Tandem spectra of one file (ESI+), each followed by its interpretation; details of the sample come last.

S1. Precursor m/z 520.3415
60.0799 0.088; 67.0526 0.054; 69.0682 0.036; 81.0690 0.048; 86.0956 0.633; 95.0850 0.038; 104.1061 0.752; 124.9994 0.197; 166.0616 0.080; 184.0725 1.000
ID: lysophosphatidylcholine; LPC 18:2; C26H50NO7P; [M+H]+. Eluted at 412 s.
Assigned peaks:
184.0725 = C5H15NO4P+
166.0616 = C5H13NO3P+
124.9994 = C2H6O4P+
104.1061 = C5H14NO+
86.0956 = C5H12N+
81.0690 = C6H9+
60.0799 = C3H10N+

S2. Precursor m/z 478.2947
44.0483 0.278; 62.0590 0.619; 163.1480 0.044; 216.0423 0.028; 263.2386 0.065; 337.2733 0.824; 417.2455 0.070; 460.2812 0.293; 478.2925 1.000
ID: LPE 18:2, C23H44NO7P, [M+H]+; lysophosphatidylethanolamine by its class-specific fragments. The chain is known only by its carbons and double bonds. Eluted at 412 s.
Assigned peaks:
478.2925 = C23H45NO7P+ precursor
460.2812 = C23H43NO6P+ (H2O lost)
337.2733 = C21H37O3+
163.1480 = C12H19+
62.0590 = C2H8NO+
44.0483 = C2H6N+

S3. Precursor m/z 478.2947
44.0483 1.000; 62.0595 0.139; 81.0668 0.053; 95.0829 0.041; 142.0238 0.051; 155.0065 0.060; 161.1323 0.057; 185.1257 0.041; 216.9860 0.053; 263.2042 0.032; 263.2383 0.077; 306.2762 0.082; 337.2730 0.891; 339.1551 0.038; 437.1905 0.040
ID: Level 3: LPE 18:2 | C23H44NO7P | [M+H]+. Eluted at 412 s.
Assigned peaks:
337.2730 = C21H37O3+
306.2762 = C20H36NO+
161.1323 = C12H17+
62.0595 = C2H8NO+
44.0483 = C2H6N+

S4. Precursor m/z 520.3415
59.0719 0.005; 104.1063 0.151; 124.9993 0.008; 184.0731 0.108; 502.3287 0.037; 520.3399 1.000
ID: Level 3: LPC 18:2 | C26H50NO7P | [M+H]+. The chain is known only by its carbons and double bonds. Eluted at 413 s.
Assigned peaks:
520.3399 = C26H51NO7P+ precursor
184.0731 = C5H15NO4P+
124.9993 = C2H6O4P+
104.1063 = C5H14NO+

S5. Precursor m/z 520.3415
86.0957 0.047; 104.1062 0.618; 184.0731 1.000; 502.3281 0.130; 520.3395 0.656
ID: Fragments are those of a lysophosphatidylcholine. Mass fits LPC 18:2, C26H50NO7P, as [M+H]+. Double-bond position and branching are not determined. Eluted at 413 s.
Assigned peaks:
520.3395 = C26H51NO7P+ precursor
502.3281 = C26H49NO6P+ (H2O lost)
184.0731 = C5H15NO4P+
104.1062 = C5H14NO+
86.0957 = C5H12N+

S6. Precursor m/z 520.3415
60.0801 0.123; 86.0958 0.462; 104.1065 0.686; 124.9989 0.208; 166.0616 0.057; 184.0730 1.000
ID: LPC 18:2, C26H50NO7P, [M+H]+; lysophosphatidylcholine by its class-specific fragments. Eluted at 413 s.
Assigned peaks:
184.0730 = C5H15NO4P+
166.0616 = C5H13NO3P+
124.9989 = C2H6O4P+
104.1065 = C5H14NO+
86.0958 = C5H12N+
60.0801 = C3H10N+

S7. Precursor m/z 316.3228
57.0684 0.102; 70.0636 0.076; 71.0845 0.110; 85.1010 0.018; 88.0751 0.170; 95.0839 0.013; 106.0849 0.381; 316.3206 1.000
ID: Composition C19H42NO2+; not identified further. Confidence 1.00. Eluted at 413 s.
Assigned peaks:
316.3206 = C19H42NO2+ precursor
85.1010 = C6H13+
71.0845 = C5H11+

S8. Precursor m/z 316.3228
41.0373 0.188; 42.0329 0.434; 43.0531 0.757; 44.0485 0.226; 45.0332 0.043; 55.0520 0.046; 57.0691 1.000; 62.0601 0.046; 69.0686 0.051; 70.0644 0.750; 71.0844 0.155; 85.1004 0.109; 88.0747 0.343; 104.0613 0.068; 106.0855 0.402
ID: C19H42NO2+; most likely C19H41NO2 as [M+H]+. No structure assigned. Likely class: Organonitrogen compounds. Confidence 0.94. Eluted at 413 s.
Possible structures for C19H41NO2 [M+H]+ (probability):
0.44 2-[2-hydroxyethyl(pentadecyl)amino]ethanol, CCCCCCCCCCCCCCCN(CCO)CCO
0.04 2-[2-hydroxyethyl(13-methyltetradecyl)amino]ethanol, CC(C)CCCCCCCCCCCCN(CCO)CCO
0.52 other
Assigned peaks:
106.0855 = C4H12NO2+
88.0747 = C4H10NO+
85.1004 = C6H13+
71.0844 = C5H11+
70.0644 = C4H8N+
69.0686 = C5H9+
62.0601 = C2H8NO+
57.0691 = C4H9+
45.0332 = C2H5O+
44.0485 = C2H6N+
43.0531 = C3H7+
42.0329 = C2H4N+
41.0373 = C3H5+

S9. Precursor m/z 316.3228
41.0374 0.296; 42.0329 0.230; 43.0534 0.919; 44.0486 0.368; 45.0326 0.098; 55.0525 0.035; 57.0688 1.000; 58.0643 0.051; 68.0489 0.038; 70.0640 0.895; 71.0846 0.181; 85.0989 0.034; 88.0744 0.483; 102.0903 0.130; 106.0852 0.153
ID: C19H42NO2+; most likely C19H41NO2 as [M+H]+. No structure assigned. Likely class: Organonitrogen compounds. Confidence 0.94. Eluted at 415 s.
Possible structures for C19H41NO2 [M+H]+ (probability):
0.44 2-[2-hydroxyethyl(pentadecyl)amino]ethanol, CCCCCCCCCCCCCCCN(CCO)CCO
0.04 2-[2-hydroxyethyl(13-methyltetradecyl)amino]ethanol, CC(C)CCCCCCCCCCCCN(CCO)CCO
0.52 other
Assigned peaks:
106.0852 = C4H12NO2+
102.0903 = C5H12NO+
88.0744 = C4H10NO+
71.0846 = C5H11+
70.0640 = C4H8N+
58.0643 = C3H8N+
57.0688 = C4H9+
45.0326 = C2H5O+
44.0486 = C2H6N+
43.0534 = C3H7+
42.0329 = C2H4N+
41.0374 = C3H5+

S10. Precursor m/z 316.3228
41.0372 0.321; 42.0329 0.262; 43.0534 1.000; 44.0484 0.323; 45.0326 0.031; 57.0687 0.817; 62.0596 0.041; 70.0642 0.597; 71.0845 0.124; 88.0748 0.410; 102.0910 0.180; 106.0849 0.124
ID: C19H42NO2+; most likely C19H41NO2 as [M+H]+. No structure assigned. Likely class: Organonitrogen compounds. Confidence 0.94. Eluted at 418 s.
Possible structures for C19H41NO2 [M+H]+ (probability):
0.44 2-[2-hydroxyethyl(pentadecyl)amino]ethanol, CCCCCCCCCCCCCCCN(CCO)CCO
0.04 2-[2-hydroxyethyl(13-methyltetradecyl)amino]ethanol, CC(C)CCCCCCCCCCCCN(CCO)CCO
0.52 other
Assigned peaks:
106.0849 = C4H12NO2+
102.0910 = C5H12NO+
88.0748 = C4H10NO+
71.0845 = C5H11+
70.0642 = C4H8N+
62.0596 = C2H8NO+
57.0687 = C4H9+
44.0484 = C2H6N+
43.0534 = C3H7+
42.0329 = C2H4N+

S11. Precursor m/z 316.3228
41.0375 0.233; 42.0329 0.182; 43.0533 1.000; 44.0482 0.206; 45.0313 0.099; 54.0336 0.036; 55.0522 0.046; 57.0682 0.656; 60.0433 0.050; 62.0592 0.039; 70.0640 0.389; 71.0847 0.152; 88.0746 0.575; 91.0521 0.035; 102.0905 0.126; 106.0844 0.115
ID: C19H42NO2+; most likely C19H41NO2 as [M+H]+. No structure assigned. Likely class: Organonitrogen compounds. Confidence 0.94. Eluted at 420 s.
Possible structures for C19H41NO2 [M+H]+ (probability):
0.44 2-[2-hydroxyethyl(pentadecyl)amino]ethanol, CCCCCCCCCCCCCCCN(CCO)CCO
0.04 2-[2-hydroxyethyl(13-methyltetradecyl)amino]ethanol, CC(C)CCCCCCCCCCCCN(CCO)CCO
0.52 other
Assigned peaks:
102.0905 = C5H12NO+
88.0746 = C4H10NO+
71.0847 = C5H11+
70.0640 = C4H8N+
60.0433 = C2H6NO+
43.0533 = C3H7+
42.0329 = C2H4N+
41.0375 = C3H5+

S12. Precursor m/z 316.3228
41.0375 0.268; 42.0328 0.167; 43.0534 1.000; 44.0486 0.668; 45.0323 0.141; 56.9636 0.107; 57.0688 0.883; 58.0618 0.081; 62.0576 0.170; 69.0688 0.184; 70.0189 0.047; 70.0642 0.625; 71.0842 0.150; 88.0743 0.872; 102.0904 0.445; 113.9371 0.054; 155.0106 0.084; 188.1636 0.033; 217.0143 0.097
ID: C19H42NO2+; most likely C19H41NO2 as [M+H]+. No structure assigned. Confidence 0.92. Eluted at 421 s.
Possible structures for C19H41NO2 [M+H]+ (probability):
0.44 2-[2-hydroxyethyl(pentadecyl)amino]ethanol, CCCCCCCCCCCCCCCN(CCO)CCO
0.04 2-[2-hydroxyethyl(13-methyltetradecyl)amino]ethanol, CC(C)CCCCCCCCCCCCN(CCO)CCO
0.52 other
Assigned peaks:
102.0904 = C5H12NO+
88.0743 = C4H10NO+
71.0842 = C5H11+
70.0642 = C4H8N+
69.0688 = C5H9+
57.0688 = C4H9+
45.0323 = C2H5O+
44.0486 = C2H6N+
43.0534 = C3H7+
42.0328 = C2H4N+
41.0375 = C3H5+

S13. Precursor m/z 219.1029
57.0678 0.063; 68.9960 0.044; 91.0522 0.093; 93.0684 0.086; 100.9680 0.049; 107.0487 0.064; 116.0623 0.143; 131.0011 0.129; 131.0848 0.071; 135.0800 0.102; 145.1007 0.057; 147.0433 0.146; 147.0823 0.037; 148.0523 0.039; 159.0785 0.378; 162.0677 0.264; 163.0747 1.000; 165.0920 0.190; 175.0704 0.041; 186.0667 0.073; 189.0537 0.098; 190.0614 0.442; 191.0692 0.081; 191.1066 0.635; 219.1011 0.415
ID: Composition C13H15O3+; not identified further. Confidence 0.98. Eluted at 421 s.
Assigned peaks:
219.1011 = C13H15O3+ precursor
191.0692 = C11H11O3+ (C2H4 lost)
190.0614 = C11H10O3+•
189.0537 = C11H9O3+ (C2H6 lost)
163.0747 = C10H11O2+ (C3H4O lost)
159.0785 = C11H11O+ (C2H4O2 lost)
147.0433 = C9H7O2+ (C4H8O lost)
145.1007 = C11H13+ (C2H2O3 lost)
135.0800 = C9H11O+ (C4H4O2 lost)
131.0848 = C10H11+ (C3H4O3 lost)
107.0487 = C7H7O+
93.0684 = C7H9+
68.9960 = C3HO2+

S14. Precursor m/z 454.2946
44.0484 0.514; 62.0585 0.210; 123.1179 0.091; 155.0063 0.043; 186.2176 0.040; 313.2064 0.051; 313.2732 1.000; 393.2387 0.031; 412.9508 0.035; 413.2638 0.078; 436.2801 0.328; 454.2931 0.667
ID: Fragments are those of a lysophosphatidylethanolamine. Mass fits LPE 16:0, C21H44NO7P, as [M+H]+. Branching and the place of the chain on the backbone are not determined. Eluted at 422 s.
Assigned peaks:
454.2931 = C21H45NO7P+ precursor
436.2801 = C21H43NO6P+ (H2O lost)
413.2638 = C19H42O7P+ (C2H3N lost)
313.2732 = C19H37O3+
44.0484 = C2H6N+

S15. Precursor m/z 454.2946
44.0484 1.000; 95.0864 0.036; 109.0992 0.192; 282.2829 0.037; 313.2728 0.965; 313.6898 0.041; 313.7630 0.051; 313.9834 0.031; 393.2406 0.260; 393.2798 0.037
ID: [M+H]+ of LPE 16:0, C21H44NO7P (rule-based lipid annotation). Eluted at 422 s.
Assigned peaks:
313.2728 = C19H37O3+
44.0484 = C2H6N+

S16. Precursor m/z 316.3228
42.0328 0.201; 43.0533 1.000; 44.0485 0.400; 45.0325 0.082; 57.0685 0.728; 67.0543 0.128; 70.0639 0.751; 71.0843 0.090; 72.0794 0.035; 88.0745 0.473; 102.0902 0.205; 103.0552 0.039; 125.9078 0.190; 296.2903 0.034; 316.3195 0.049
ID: C19H42NO2+; most likely C19H41NO2 as [M+H]+. No structure assigned. Likely class: Organonitrogen compounds. Confidence 0.92. Eluted at 423 s.
Possible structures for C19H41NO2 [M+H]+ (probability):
0.44 2-[2-hydroxyethyl(pentadecyl)amino]ethanol, CCCCCCCCCCCCCCCN(CCO)CCO
0.04 2-[2-hydroxyethyl(13-methyltetradecyl)amino]ethanol, CC(C)CCCCCCCCCCCCN(CCO)CCO
0.52 other
Assigned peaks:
316.3195 = C19H42NO2+ precursor
102.0902 = C5H12NO+
88.0745 = C4H10NO+
71.0843 = C5H11+
70.0639 = C4H8N+
67.0543 = C5H7+
45.0325 = C2H5O+
44.0485 = C2H6N+
43.0533 = C3H7+
42.0328 = C2H4N+

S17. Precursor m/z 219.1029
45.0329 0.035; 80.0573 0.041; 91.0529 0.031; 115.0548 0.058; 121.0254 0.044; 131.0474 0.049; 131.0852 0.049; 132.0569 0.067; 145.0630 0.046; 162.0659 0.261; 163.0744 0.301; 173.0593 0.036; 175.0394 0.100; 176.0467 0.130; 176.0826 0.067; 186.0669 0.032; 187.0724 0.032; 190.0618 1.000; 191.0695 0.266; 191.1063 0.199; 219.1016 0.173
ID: Composition C13H15O3+; not identified further. Confidence 0.99. Eluted at 424 s.
Assigned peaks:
219.1016 = C13H15O3+ precursor
191.1063 = C12H15O2+ (CO lost)
191.0695 = C11H11O3+ (C2H4 lost)
190.0618 = C11H10O3+•
163.0744 = C10H11O2+ (C3H4O lost)
162.0659 = C10H10O2+•
145.0630 = C10H9O+ (C3H6O2 lost)
131.0852 = C10H11+ (C3H4O3 lost)
131.0474 = C9H7O+ (C4H8O2 lost)

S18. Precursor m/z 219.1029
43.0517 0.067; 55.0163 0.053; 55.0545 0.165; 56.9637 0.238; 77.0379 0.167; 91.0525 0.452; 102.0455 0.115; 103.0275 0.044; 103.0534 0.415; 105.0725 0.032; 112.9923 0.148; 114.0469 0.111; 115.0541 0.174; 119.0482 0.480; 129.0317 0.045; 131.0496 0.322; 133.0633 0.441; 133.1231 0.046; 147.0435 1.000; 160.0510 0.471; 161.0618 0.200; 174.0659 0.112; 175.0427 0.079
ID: C13H15O3+; most likely C13H14O3 as [M+H]+. No structure assigned. Confidence 0.93. Eluted at 425 s.
Assigned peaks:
174.0659 = C11H10O2+•
160.0510 = C10H8O2+•
147.0435 = C9H7O2+ (C4H8O lost)
133.0633 = C9H9O+ (C4H6O2 lost)
129.0317 = C9H5O+ (C4H10O2 lost)
119.0482 = C8H7O+
115.0541 = C9H7+
103.0534 = C8H7+
102.0455 = C8H6+•
77.0379 = C6H5+
55.0545 = C4H7+

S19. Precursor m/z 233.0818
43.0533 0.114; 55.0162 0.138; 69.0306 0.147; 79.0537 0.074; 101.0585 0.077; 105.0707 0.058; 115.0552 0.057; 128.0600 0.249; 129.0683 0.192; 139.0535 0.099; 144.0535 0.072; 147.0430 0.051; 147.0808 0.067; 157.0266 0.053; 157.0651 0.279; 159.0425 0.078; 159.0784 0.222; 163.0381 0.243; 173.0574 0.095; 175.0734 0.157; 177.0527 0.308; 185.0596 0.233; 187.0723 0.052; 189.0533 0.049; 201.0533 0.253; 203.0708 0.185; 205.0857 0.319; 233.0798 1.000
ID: Composition C13H13O4+; not identified further. Confidence 0.99. Eluted at 426 s.
Assigned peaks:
233.0798 = C13H13O4+ precursor
205.0857 = C12H13O3+ (CO lost)
201.0533 = C12H9O3+ (CH4O lost)
189.0533 = C11H9O3+ (C2H4O lost)
177.0527 = C10H9O3+ (C3H4O lost)
175.0734 = C11H11O2+ (C2H2O2 lost)
163.0381 = C9H7O3+ (C4H6O lost)
159.0425 = C10H7O2+ (C3H6O2 lost)
147.0430 = C9H7O2+ (C4H6O2 lost)
139.0535 = C11H7+ (C2H6O4 lost)
129.0683 = C10H9+
101.0585 = C5H9O2+
79.0537 = C6H7+
43.0533 = C3H7+

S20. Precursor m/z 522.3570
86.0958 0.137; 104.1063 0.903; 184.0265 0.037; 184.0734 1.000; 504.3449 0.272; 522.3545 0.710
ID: Lipid: LPC 18:1 (C26H52NO7P, [M+H]+). Eluted at 434 s.
Assigned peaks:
522.3545 = C26H53NO7P+ precursor
104.1063 = C5H14NO+
86.0958 = C5H12N+

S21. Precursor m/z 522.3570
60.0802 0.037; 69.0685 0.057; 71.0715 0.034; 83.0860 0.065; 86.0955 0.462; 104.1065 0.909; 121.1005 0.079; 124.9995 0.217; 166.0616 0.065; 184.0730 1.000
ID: Lipid: LPC 18:1 (C26H52NO7P, [M+H]+). The chain is known only by its carbons and double bonds. Eluted at 434 s.
Assigned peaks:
184.0730 = C5H15NO4P+
166.0616 = C5H13NO3P+
124.9995 = C2H6O4P+
121.1005 = C9H13+
104.1065 = C5H14NO+
86.0955 = C5H12N+
69.0685 = C5H9+

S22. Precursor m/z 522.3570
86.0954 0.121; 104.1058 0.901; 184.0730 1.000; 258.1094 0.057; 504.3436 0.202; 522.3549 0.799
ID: [M+H]+ of LPC 18:1, C26H52NO7P (rule-based lipid annotation). The chain is known only by its carbons and double bonds. Eluted at 435 s.
Assigned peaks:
522.3549 = C26H53NO7P+ precursor
504.3436 = C26H51NO6P+ (H2O lost)
184.0730 = C5H15NO4P+
104.1058 = C5H14NO+
86.0954 = C5H12N+

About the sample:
Species: Aspergillus parvulus
Mass spectrometer: 6545 Q-TOF LC/MS
Study design: Screening of filamentous fungi for production of quinones (toluquinone, terreic acid, anthraquinones) on several agar and liquid media. Extracts of colonies, agar or supernatant were analysed by UHPLC-DAD-QTOF MS to see which strains and media yield the quinones.
Strain: IBT 22039
Setting: agar plate screening
Medium: malt extract autolysate agar
Data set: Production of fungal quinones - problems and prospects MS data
